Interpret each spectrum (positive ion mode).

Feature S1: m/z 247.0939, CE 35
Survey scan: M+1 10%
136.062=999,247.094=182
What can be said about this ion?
Likely formula C10H10N6O2 ([M+H]+, ion C10H11N6O2+). Retention time: 178 s.
Possible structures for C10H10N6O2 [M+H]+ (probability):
0.08 Nc1ncnc2c1ncn2C1CCC(=O)NC1=O (in silico)
0.04 O=C1CCC(C(=O)Nc2ncnc3nc[nH]c23)N1 (in silico)
0.88 other

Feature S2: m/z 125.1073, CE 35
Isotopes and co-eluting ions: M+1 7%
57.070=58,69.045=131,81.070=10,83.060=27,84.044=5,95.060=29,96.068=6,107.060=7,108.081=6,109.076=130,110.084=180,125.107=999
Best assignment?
The ion is C7H13N2+. Retention time: 179 s.

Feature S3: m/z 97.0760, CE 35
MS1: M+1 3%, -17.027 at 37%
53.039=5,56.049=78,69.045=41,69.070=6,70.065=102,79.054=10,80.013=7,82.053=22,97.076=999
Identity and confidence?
Fragments: 70.065 C4H8N+, 69.045 C3H5N2+, 56.049 C3H6N+. The ion is C5H9N2+. Retention time: 179 s.

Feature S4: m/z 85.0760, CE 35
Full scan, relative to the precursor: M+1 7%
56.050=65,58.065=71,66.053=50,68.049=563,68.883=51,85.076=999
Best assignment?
The ion is C4H9N2+. Retention time: 179 s.

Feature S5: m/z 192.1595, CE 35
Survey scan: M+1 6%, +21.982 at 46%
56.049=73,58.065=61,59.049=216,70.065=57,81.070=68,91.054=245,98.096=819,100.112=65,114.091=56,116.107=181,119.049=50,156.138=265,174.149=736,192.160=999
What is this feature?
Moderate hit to Triisopropanolamine, CC(O)CN(CC(C)O)CC(C)O; C9H21NO3 as [M+H]+. The formula is firmer than the structure. Retention time: 180 s.

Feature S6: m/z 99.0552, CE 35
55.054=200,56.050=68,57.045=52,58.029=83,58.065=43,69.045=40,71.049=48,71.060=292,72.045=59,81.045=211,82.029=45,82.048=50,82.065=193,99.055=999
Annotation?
Fragments: 81.045 C4H5N2+, 71.060 C3H7N2+, 58.029 C2H4NO+. Likely formula C4H6N2O ([M+H]+, ion C4H7N2O+). Retention time: 180 s.
Possible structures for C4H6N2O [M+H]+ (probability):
0.08 5-methyl-1,2-dihydropyrazol-3-one, Cc1cc(=O)[nH][nH]1
0.07 2,3-dihydropyrazin-2-ol, OC1CN=CC=N1
0.85 other

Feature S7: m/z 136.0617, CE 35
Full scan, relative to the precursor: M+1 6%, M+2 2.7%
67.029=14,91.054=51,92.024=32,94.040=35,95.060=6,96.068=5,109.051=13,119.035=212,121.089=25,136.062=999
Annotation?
Level 2: Adenine | C5H5N5 | [M+H]+ | Nc1ncnc2[nH]cnc12 Co-elutes with S1, which gives this ion as a fragment: possibly formed in the source. Retention time: 180 s.

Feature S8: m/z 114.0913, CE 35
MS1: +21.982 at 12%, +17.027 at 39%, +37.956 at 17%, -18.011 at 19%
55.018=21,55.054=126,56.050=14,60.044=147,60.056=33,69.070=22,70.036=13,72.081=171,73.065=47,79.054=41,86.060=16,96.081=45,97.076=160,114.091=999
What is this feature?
The ion is C6H12NO+. Retention time: 181 s.

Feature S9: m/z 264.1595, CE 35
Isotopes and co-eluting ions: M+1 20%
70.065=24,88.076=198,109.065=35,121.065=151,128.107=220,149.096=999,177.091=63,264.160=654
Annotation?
The ion is C15H22NO3+. Retention time: 182 s.

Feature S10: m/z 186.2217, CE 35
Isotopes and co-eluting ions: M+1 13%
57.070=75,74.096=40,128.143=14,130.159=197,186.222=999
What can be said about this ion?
Main product ions: 130.159 C8H20N+, 74.096 C4H12N+, 57.070 C4H9+. The ion is C12H28N+. Retention time: 182 s.

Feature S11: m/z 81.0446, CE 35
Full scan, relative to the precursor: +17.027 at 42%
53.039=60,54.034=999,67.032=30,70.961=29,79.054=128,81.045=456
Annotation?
Likely formula C4H4N2 ([M+H]+, ion C4H5N2+). Retention time: 182 s.
Possible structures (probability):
0.15 Pyrimidine, c1cncnc1 as [M+H]+
0.07 1H-imidazol-5-ylmethanol, OCc1cnc[nH]1 as [M+H-H2O]+
0.03 Pyrazine, c1cnccn1 as [M+H]+
0.75 other

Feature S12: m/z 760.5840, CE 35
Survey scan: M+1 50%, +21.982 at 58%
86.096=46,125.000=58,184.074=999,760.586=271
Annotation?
Fragments: 184.074 C5H15NO4P+, 125.000 C2H6O4P+, 86.096 C5H12N+. Likely formula C42H82NO8P ([M+H]+, ion C42H83NO8P+). Retention time: 182 s.

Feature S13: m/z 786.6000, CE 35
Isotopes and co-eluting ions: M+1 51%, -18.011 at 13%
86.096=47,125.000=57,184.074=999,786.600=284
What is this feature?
Assigned ions: 184.074 C5H15NO4P+, 125.000 C2H6O4P+. The ion is C44H85NO8P+. Class: Glycerophospholipids. Retention time: 183 s.

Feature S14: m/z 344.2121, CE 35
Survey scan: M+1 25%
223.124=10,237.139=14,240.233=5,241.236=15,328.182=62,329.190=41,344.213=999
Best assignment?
Ion formula probably C23H26N3+. Retention time: 183 s.

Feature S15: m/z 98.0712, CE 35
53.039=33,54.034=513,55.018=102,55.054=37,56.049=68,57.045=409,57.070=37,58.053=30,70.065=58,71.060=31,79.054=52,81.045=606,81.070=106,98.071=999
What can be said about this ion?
The ion is C4H8N3+. Retention time: 183 s.

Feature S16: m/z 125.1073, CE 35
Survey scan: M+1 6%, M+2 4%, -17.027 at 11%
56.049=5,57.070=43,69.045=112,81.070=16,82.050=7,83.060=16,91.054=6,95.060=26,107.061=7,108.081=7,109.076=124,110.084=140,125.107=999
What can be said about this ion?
Peaks explained: 109.076 C6H9N2+, 69.045 C3H5N2+, 57.070 C4H9+. The ion is C7H13N2+. Retention time: 183 s.

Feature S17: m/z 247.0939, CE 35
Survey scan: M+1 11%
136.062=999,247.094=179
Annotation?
The ion is C10H11N6O2+. Retention time: 183 s.
Possible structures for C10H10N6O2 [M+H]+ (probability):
0.09 Nc1ncnc2c1ncn2C1CCC(=O)NC1=O (in silico)
0.06 O=C1CCC(C(=O)Nc2ncnc3nc[nH]c23)N1 (in silico)
0.85 other

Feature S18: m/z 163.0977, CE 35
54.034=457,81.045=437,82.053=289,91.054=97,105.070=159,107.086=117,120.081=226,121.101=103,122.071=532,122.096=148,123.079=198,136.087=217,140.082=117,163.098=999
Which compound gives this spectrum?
The ion is C8H11N4+. Retention time: 184 s.

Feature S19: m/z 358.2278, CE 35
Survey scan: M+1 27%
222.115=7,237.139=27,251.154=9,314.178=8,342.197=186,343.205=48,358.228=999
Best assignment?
The ion is C24H28N3+. Retention time: 185 s.

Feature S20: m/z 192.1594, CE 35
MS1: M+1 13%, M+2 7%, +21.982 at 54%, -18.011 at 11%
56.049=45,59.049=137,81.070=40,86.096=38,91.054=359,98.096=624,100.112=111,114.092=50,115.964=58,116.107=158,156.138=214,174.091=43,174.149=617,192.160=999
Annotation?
Tentative: Triisopropanolamine (C9H21NO3, [M+H]+), CC(O)CN(CC(C)O)CC(C)O, or a close isomer. Retention time: 185 s.

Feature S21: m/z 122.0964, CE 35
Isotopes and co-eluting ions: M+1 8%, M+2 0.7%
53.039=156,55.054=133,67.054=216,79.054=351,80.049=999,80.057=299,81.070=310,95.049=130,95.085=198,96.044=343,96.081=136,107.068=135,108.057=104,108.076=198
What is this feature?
Peaks explained: 95.085 C7H11+, 81.070 C6H9+, 80.049 C5H6N+, 79.054 C6H7+, 67.054 C5H7+, 53.039 C4H5+. The ion is C8H12N+. Retention time: 185 s.

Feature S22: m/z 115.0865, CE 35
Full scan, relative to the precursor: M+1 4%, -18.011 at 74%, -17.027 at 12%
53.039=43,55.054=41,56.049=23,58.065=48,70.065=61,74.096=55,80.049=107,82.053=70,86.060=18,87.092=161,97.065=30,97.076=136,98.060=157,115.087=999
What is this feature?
The ion is C5H11N2O+. Retention time: 186 s.

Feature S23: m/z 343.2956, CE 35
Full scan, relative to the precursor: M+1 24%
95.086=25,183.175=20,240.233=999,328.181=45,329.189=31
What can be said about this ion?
[M]+ of Lauramidopropyl betaine (C19H39N2O3); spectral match. CCCCCCCCCCCC(=O)NCCC[N+](C)(C)CC(=O)O Chain isomers are possible. Retention time: 186 s.

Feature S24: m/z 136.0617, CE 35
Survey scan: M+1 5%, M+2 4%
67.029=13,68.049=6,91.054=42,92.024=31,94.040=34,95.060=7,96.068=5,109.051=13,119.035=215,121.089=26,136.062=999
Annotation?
Level 2: Adenine | C5H5N5 | [M+H]+ | Nc1ncnc2[nH]cnc12. Retention time: 187 s.

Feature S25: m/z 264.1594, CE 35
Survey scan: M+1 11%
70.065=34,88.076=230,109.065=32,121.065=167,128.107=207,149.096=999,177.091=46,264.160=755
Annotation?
The ion is C15H22NO3+. Retention time: 187 s.

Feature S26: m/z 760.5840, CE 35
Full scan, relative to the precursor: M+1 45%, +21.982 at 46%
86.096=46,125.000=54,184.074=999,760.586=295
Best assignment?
Likely formula C42H82NO8P ([M+H]+, ion C42H83NO8P+). Class: Glycerophospholipids. Retention time: 187 s.

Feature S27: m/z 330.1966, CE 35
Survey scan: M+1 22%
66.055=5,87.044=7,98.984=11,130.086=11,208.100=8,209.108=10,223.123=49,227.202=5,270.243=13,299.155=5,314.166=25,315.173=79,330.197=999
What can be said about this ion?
Fragment formulas: 314.166 C21H20N3+, 223.123 C15H15N2+, 209.108 C14H13N2+. The ion is C22H24N3+. Retention time: 187 s.

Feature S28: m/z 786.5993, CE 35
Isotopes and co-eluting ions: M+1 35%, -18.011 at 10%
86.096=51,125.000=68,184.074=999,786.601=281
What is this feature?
Assigned ions: 184.074 C5H15NO4P+, 125.000 C2H6O4P+, 86.096 C5H12N+. The ion is C44H85NO8P+. Retention time: 188 s.

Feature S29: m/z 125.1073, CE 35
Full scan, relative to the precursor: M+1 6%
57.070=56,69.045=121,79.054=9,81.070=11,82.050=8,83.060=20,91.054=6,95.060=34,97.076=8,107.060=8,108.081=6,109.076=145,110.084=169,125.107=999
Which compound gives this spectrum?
Fragment formulas: 109.076 C6H9N2+, 69.045 C3H5N2+, 57.070 C4H9+. The ion is C7H13N2+. Retention time: 188 s.

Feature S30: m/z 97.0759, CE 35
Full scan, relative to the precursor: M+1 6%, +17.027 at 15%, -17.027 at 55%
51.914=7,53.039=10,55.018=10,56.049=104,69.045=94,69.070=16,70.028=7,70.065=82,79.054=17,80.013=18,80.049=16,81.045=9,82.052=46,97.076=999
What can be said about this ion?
Fragments: 81.045 C4H5N2+, 80.049 C5H6N+, 70.065 C4H8N+, 69.045 C3H5N2+, 56.049 C3H6N+, 53.039 C4H5+. The ion is C5H9N2+. Retention time: 188 s.

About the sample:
Organism: Homo sapiens
Acquired on: Thermo Orbitrap Fusion Lumos Tribrid
Method: HILIC positive mode
Clinical group: leukemia
Material: pre-infusion CD19 CAR-T cells
Run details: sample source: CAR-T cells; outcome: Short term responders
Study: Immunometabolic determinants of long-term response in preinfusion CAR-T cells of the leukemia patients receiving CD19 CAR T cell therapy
